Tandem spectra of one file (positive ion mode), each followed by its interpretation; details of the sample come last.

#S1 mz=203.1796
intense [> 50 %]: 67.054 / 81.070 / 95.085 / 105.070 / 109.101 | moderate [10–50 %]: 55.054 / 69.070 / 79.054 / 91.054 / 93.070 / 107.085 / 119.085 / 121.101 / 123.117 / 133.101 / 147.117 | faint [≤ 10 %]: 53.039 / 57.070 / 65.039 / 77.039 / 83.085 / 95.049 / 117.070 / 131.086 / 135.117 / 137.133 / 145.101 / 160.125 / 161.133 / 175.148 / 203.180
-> Ion formula C15H23+; adduct and structure open. Estimated probability 1.00. tR 12.1 min.
Assigned peaks: 55.054: C4H7+ | 57.070: C4H9+ | 67.054: C5H7+ | 69.070: C5H9+ | 79.054: C6H7+ | 81.070: C6H9+ | 91.054: C7H7+ | 93.070: C7H9+ | 95.085: C7H11+ | 105.070: C8H9+ (C7H14 lost) | 107.085: C8H11+ (C7H12 lost) | 109.101: C8H13+ (C7H10 lost) | 119.085: C9H11+ (C6H12 lost) | 121.101: C9H13+ (C6H10 lost) | 123.117: C9H15+ (C6H8 lost) | 133.101: C10H13+ (C5H10 lost) | 135.117: C10H15+ (C5H8 lost) | 147.117: C11H15+ (C4H8 lost) | 161.133: C12H17+ (C3H6 lost) | 203.180: precursor

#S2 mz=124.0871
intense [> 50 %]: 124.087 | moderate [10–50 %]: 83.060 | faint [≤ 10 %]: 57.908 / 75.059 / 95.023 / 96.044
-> Ion formula C6H10N3+; adduct and structure open. Estimated probability 0.99. tR 12.1 min.
Assigned peaks: 83.060: C4H7N2+ (C2H3N lost) | 124.087: precursor

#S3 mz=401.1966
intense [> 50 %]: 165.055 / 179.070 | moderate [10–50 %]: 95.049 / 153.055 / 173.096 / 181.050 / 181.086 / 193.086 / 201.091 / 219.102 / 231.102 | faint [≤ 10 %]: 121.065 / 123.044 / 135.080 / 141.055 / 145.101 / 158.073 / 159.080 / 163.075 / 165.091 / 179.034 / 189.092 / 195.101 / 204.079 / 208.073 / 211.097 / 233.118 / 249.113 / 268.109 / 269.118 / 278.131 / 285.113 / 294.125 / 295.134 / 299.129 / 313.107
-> Ion formula C23H29O6+; adduct and structure open. Estimated probability 0.98. tR 12.1 min.
Assigned peaks: 95.049: C6H7O+ | 121.065: C8H9O+ | 123.044: C7H7O2+ | 135.080: C9H11O+ | 141.055: C7H9O3+ | 145.101: C11H13+ | 153.055: C8H9O3+ | 159.080: C11H11O+ | 163.075: C10H11O2+ | 165.055: C9H9O3+ | 165.091: C10H13O2+ | 173.096: C12H13O+ | 179.034: C9H7O4+ | 179.070: C10H11O3+ | 181.050: C9H9O4+ | 181.086: C10H13O3+ | 189.092: C12H13O2+ | 193.086: C11H13O3+ | 195.101: C11H15O3+ | 201.091: C13H13O2+ | 211.097: C11H15O4+ | 219.102: C13H15O3+ | 231.102: C14H15O3+ | 233.118: C14H17O3+ | 249.113: C14H17O4+ | 269.118: C17H17O3+ | 285.113: C17H17O4+ | 313.107: C18H17O5+ (C5H12O lost)

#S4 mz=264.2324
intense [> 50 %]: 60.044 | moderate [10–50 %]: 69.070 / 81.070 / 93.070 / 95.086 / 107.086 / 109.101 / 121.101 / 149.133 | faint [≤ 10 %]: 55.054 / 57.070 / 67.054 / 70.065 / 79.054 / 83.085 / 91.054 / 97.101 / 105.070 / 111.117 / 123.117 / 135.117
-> Ion formula C17H30NO+; adduct and structure open. Likely class: Prenol lipids. Estimated probability 1.00. tR 12.1 min.
Assigned peaks: 55.054: C4H7+ | 60.044: C2H6NO+ | 67.054: C5H7+ | 69.070: C5H9+ | 79.054: C6H7+ | 81.070: C6H9+ | 93.070: C7H9+ | 95.086: C7H11+ | 107.086: C8H11+ | 109.101: C8H13+ | 121.101: C9H13+ | 123.117: C9H15+ | 135.117: C10H15+ | 149.133: C11H17+

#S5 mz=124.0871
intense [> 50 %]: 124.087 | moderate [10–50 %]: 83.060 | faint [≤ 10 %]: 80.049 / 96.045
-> Ion formula C6H10N3+; adduct and structure open. Estimated probability 0.99. tR 12.2 min.
Assigned peaks: 80.049: C5H6N+ (CH4N2 lost) | 83.060: C4H7N2+ (C2H3N lost) | 124.087: precursor

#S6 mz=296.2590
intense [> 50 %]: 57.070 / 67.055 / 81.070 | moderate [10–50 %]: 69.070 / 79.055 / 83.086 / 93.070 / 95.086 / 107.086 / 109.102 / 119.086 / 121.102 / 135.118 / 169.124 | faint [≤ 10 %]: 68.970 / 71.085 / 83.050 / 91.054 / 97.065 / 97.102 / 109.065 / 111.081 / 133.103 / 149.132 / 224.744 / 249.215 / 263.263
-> Ion formula C18H34NO2+; adduct and structure open. Estimated probability 0.99. tR 12.2 min.
Assigned peaks: 57.070: C4H9+ | 67.055: C5H7+ | 69.070: C5H9+ | 71.085: C5H11+ | 79.055: C6H7+ | 81.070: C6H9+ | 83.086: C6H11+ | 91.054: C7H7+ | 93.070: C7H9+ | 95.086: C7H11+ | 97.065: C6H9O+ | 97.102: C7H13+ | 107.086: C8H11+ | 109.102: C8H13+ | 119.086: C9H11+ | 121.102: C9H13+ | 149.132: C11H17+

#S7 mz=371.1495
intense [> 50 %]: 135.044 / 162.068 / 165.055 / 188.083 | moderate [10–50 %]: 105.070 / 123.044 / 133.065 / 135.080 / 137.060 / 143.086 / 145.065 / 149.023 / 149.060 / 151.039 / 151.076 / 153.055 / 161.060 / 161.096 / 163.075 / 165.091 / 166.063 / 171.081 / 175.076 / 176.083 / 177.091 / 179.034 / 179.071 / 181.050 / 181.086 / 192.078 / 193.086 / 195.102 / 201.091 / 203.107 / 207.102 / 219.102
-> Ion formula C21H23O6+; adduct and structure open. Estimated probability 0.99. tR 12.2 min.
Assigned peaks: 105.070: C8H9+ | 123.044: C7H7O2+ | 133.065: C9H9O+ | 135.044: C8H7O2+ | 135.080: C9H11O+ | 137.060: C8H9O2+ | 143.086: C11H11+ | 145.065: C10H9O+ | 149.023: C8H5O3+ | 149.060: C9H9O2+ | 151.039: C8H7O3+ | 151.076: C9H11O2+ | 153.055: C8H9O3+ | 161.060: C10H9O2+ | 161.096: C11H13O+ | 162.068: C10H10O2+• | 163.075: C10H11O2+ | 165.055: C9H9O3+ | 165.091: C10H13O2+ | 166.063: C9H10O3+• | 171.081: C12H11O+ | 175.076: C11H11O2+ | 176.083: C11H12O2+• | 177.091: C11H13O2+ | 179.034: C9H7O4+ | 179.071: C10H11O3+ | 181.050: C9H9O4+ | 181.086: C10H13O3+ | 188.083: C12H12O2+• | 192.078: C11H12O3+• | 193.086: C11H13O3+ | 195.102: C11H15O3+ | 201.091: C13H13O2+ | 203.107: C13H15O2+ | 207.102: C12H15O3+ | 219.102: C13H15O3+

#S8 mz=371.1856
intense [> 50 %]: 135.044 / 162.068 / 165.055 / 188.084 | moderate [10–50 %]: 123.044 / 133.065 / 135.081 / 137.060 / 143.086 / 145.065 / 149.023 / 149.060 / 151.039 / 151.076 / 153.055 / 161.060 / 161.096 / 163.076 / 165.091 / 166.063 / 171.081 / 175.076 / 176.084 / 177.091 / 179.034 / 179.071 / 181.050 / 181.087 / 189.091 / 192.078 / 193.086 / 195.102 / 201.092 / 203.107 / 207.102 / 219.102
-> Likely formula C22H26O5 ([M+H]+, ion C22H27O5+). Estimated probability 0.92. tR 12.2 min.
Chance of each structure for C22H26O5 [M+H]+: CC=Cc1cc2c(cc1OC)OC(c1cc(OC)c(OC)c(OC)c1)C2C 18% | C=CCc1cc(OC)c2c(c1)C(C)C(c1cc(OC)c(OC)c(OC)c1)O2 (in silico) 3% | something else 79%
Assigned peaks: 123.044: C7H7O2+ | 133.065: C9H9O+ | 135.044: C8H7O2+ | 135.081: C9H11O+ | 137.060: C8H9O2+ | 143.086: C11H11+ | 145.065: C10H9O+ | 149.023: C8H5O3+ | 149.060: C9H9O2+ | 151.039: C8H7O3+ | 151.076: C9H11O2+ | 153.055: C8H9O3+ | 161.060: C10H9O2+ | 161.096: C11H13O+ | 162.068: C10H10O2+• | 163.076: C10H11O2+ | 165.055: C9H9O3+ | 165.091: C10H13O2+ | 166.063: C9H10O3+• | 171.081: C12H11O+ | 175.076: C11H11O2+ | 176.084: C11H12O2+• | 177.091: C11H13O2+ | 179.034: C9H7O4+ | 179.071: C10H11O3+ | 181.050: C9H9O4+ | 181.087: C10H13O3+ | 188.084: C12H12O2+• | 189.091: C12H13O2+ | 192.078: C11H12O3+• | 193.086: C11H13O3+ | 195.102: C11H15O3+ | 201.092: C13H13O2+ | 203.107: C13H15O2+ | 207.102: C12H15O3+ | 219.102: C13H15O3+

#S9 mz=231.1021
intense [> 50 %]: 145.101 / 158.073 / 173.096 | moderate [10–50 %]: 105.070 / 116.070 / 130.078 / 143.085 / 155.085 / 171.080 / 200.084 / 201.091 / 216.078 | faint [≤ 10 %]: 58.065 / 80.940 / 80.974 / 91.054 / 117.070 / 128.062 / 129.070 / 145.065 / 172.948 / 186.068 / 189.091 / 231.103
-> Ion formula C14H15O3+; adduct and structure open. Estimated probability 0.99. tR 12.3 min.
Assigned peaks: 105.070: C8H9+ | 117.070: C9H9+ | 130.078: C10H10+• | 143.085: C11H11+ (C3H4O3 lost) | 145.101: C11H13+ (C3H2O3 lost) | 155.085: C12H11+ (C2H4O3 lost) | 158.073: C11H10O+• | 171.080: C12H11O+ (C2H4O2 lost) | 173.096: C12H13O+ (C2H2O2 lost) | 189.091: C12H13O2+ (C2H2O lost) | 200.084: C13H12O2+• | 201.091: C13H13O2+ (CH2O lost) | 216.078: C13H12O3+• | 231.103: precursor

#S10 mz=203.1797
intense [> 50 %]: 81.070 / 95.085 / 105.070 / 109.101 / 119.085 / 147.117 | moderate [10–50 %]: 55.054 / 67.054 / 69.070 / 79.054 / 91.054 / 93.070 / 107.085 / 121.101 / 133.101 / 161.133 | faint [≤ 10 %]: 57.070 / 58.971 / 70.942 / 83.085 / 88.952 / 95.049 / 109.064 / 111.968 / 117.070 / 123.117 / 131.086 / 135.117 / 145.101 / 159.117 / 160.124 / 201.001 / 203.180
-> Ion formula C15H23+; adduct and structure open. Estimated probability 1.00. tR 12.3 min.
Assigned peaks: 55.054: C4H7+ | 57.070: C4H9+ | 67.054: C5H7+ | 69.070: C5H9+ | 79.054: C6H7+ | 81.070: C6H9+ | 83.085: C6H11+ | 91.054: C7H7+ | 93.070: C7H9+ | 95.085: C7H11+ | 105.070: C8H9+ (C7H14 lost) | 107.085: C8H11+ (C7H12 lost) | 109.101: C8H13+ (C7H10 lost) | 119.085: C9H11+ (C6H12 lost) | 121.101: C9H13+ (C6H10 lost) | 123.117: C9H15+ (C6H8 lost) | 131.086: C10H11+ (C5H12 lost) | 133.101: C10H13+ (C5H10 lost) | 145.101: C11H13+ (C4H10 lost) | 147.117: C11H15+ (C4H8 lost) | 161.133: C12H17+ (C3H6 lost) | 203.180: precursor

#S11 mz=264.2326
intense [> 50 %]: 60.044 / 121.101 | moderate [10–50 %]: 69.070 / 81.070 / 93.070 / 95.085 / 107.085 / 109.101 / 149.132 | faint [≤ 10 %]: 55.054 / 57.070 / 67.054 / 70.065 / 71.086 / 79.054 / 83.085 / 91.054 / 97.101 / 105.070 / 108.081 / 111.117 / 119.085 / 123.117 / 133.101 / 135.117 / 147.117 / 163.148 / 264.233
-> Ion formula C17H30NO+; adduct and structure open. Likely class: Prenol lipids. Estimated probability 1.00. tR 12.3 min.
Assigned peaks: 55.054: C4H7+ | 60.044: C2H6NO+ | 67.054: C5H7+ | 69.070: C5H9+ | 70.065: C4H8N+ | 79.054: C6H7+ | 81.070: C6H9+ | 93.070: C7H9+ | 95.085: C7H11+ | 107.085: C8H11+ | 109.101: C8H13+ | 121.101: C9H13+ | 123.117: C9H15+ | 135.117: C10H15+ | 149.132: C11H17+ | 264.233: precursor

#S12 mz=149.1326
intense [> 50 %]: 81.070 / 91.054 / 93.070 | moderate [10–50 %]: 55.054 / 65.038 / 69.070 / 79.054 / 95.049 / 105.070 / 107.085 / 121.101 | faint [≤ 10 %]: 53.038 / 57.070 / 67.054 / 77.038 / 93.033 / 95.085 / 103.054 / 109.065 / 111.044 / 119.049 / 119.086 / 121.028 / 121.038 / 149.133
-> Ion formula C11H17+; adduct and structure open. Estimated probability 1.00. tR 12.3 min.
Assigned peaks: 53.038: C4H5+ (C7H12 lost) | 55.054: C4H7+ (C7H10 lost) | 65.038: C5H5+ (C6H12 lost) | 67.054: C5H7+ (C6H10 lost) | 69.070: C5H9+ (C6H8 lost) | 77.038: C6H5+ (C5H12 lost) | 79.054: C6H7+ (C5H10 lost) | 81.070: C6H9+ (C5H8 lost) | 91.054: C7H7+ (C4H10 lost) | 93.070: C7H9+ (C4H8 lost) | 95.085: C7H11+ (C4H6 lost) | 105.070: C8H9+ (C3H8 lost) | 107.085: C8H11+ (C3H6 lost) | 121.101: C9H13+ (C2H4 lost) | 149.133: precursor

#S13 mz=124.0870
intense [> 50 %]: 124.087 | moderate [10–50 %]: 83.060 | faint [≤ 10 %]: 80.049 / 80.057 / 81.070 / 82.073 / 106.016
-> Ion formula C6H10N3+; adduct and structure open. Estimated probability 0.99. tR 12.3 min.
Assigned peaks: 80.049: C5H6N+ (CH4N2 lost) | 83.060: C4H7N2+ (C2H3N lost) | 124.087: precursor

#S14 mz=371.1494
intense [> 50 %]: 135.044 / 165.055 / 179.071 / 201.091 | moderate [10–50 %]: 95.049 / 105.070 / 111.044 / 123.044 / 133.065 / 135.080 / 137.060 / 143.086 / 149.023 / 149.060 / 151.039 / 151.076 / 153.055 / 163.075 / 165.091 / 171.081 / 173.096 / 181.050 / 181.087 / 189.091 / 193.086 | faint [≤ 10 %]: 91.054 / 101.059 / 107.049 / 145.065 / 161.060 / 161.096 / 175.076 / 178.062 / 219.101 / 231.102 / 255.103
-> Ion formula C21H23O6+; adduct and structure open. Estimated probability 0.91. tR 12.3 min.
Assigned peaks: 91.054: C7H7+ | 95.049: C6H7O+ | 101.059: C5H9O2+ | 105.070: C8H9+ | 107.049: C7H7O+ | 111.044: C6H7O2+ | 123.044: C7H7O2+ | 133.065: C9H9O+ | 135.044: C8H7O2+ | 135.080: C9H11O+ | 137.060: C8H9O2+ | 143.086: C11H11+ | 145.065: C10H9O+ | 149.023: C8H5O3+ | 149.060: C9H9O2+ | 151.039: C8H7O3+ | 151.076: C9H11O2+ | 153.055: C8H9O3+ | 161.060: C10H9O2+ | 161.096: C11H13O+ | 163.075: C10H11O2+ | 165.055: C9H9O3+ | 165.091: C10H13O2+ | 171.081: C12H11O+ | 173.096: C12H13O+ | 175.076: C11H11O2+ | 179.071: C10H11O3+ | 181.050: C9H9O4+ | 181.087: C10H13O3+ | 189.091: C12H13O2+ | 193.086: C11H13O3+ | 201.091: C13H13O2+ | 219.101: C13H15O3+ | 231.102: C14H15O3+

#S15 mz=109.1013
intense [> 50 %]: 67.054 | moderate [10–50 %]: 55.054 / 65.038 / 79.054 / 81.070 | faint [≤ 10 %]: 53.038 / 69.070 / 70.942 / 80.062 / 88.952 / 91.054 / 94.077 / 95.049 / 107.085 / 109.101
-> Ion formula C8H13+; adduct and structure open. Estimated probability 1.00. tR 12.3 min.
Assigned peaks: 53.038: C4H5+ (C4H8 lost) | 55.054: C4H7+ (C4H6 lost) | 65.038: C5H5+ (C3H8 lost) | 67.054: C5H7+ (C3H6 lost) | 69.070: C5H9+ (C3H4 lost) | 79.054: C6H7+ (C2H6 lost) | 81.070: C6H9+ (C2H4 lost) | 109.101: precursor

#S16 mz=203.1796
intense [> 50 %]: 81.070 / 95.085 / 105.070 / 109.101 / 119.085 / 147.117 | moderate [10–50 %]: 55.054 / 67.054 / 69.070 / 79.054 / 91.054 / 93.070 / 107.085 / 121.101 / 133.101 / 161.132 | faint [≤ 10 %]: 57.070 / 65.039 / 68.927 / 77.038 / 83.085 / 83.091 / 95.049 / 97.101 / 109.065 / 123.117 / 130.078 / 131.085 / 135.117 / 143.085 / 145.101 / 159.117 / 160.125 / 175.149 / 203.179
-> Ion formula C15H23+; adduct and structure open. Estimated probability 1.00. tR 12.3 min.
Assigned peaks: 55.054: C4H7+ | 57.070: C4H9+ | 67.054: C5H7+ | 69.070: C5H9+ | 79.054: C6H7+ | 81.070: C6H9+ | 83.085: C6H11+ | 91.054: C7H7+ | 93.070: C7H9+ | 95.085: C7H11+ | 105.070: C8H9+ (C7H14 lost) | 107.085: C8H11+ (C7H12 lost) | 109.101: C8H13+ (C7H10 lost) | 119.085: C9H11+ (C6H12 lost) | 121.101: C9H13+ (C6H10 lost) | 123.117: C9H15+ (C6H8 lost) | 133.101: C10H13+ (C5H10 lost) | 135.117: C10H15+ (C5H8 lost) | 145.101: C11H13+ (C4H10 lost) | 147.117: C11H15+ (C4H8 lost) | 161.132: C12H17+ (C3H6 lost) | 203.179: precursor

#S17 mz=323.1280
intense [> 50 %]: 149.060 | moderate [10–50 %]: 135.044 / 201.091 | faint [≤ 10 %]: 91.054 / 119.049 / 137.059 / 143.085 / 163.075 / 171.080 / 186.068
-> Ion formula C20H19O4+; adduct and structure open. Estimated probability 1.00. tR 12.4 min.
Assigned peaks: 91.054: C7H7+ | 119.049: C8H7O+ | 135.044: C8H7O2+ | 143.085: C11H11+ | 149.060: C9H9O2+ | 163.075: C10H11O2+ | 171.080: C12H11O+ | 201.091: C13H13O2+

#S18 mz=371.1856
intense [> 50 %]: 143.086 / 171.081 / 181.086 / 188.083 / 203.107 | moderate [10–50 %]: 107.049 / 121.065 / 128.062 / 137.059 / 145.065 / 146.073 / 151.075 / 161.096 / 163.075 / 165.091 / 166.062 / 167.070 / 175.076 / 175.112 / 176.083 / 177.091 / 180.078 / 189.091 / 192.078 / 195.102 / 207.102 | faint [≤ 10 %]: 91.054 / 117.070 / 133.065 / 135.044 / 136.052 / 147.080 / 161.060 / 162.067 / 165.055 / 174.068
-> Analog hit: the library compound | CC=Cc1cc(OC)c2c(c1)C(C)C(c1cc(OC)c3c(c1)OCO3)O2 | [M+H]+ | delta +16.0313 | +CH4. So [M+H]+ of C22H26O5. Treat the relationship as a lead only. tR 12.4 min.
Assigned peaks: 91.054: C7H7+ | 107.049: C7H7O+ | 117.070: C9H9+ | 121.065: C8H9O+ | 128.062: C10H8+• | 133.065: C9H9O+ | 137.059: C8H9O2+ | 143.086: C11H11+ | 145.065: C10H9O+ | 146.073: C10H10O+• | 147.080: C10H11O+ | 151.075: C9H11O2+ | 161.060: C10H9O2+ | 161.096: C11H13O+ | 163.075: C10H11O2+ | 165.055: C9H9O3+ | 171.081: C12H11O+ | 175.076: C11H11O2+ | 175.112: C12H15O+ | 177.091: C11H13O2+ | 181.086: C10H13O3+ | 188.083: C12H12O2+• | 189.091: C12H13O2+ | 192.078: C11H12O3+• | 195.102: C11H15O3+ | 203.107: C13H15O2+ | 207.102: C12H15O3+

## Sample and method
Organism or sample type: Piper
Instrument: Orbitrap ID-X
Preparation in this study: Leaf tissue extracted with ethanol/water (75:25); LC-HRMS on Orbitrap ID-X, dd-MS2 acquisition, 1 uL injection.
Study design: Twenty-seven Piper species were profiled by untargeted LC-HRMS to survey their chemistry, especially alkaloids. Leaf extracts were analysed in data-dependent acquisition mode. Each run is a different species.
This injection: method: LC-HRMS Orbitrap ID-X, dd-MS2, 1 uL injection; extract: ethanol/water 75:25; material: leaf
Data set: Piper Plants LC-HRMS Screening
Accession: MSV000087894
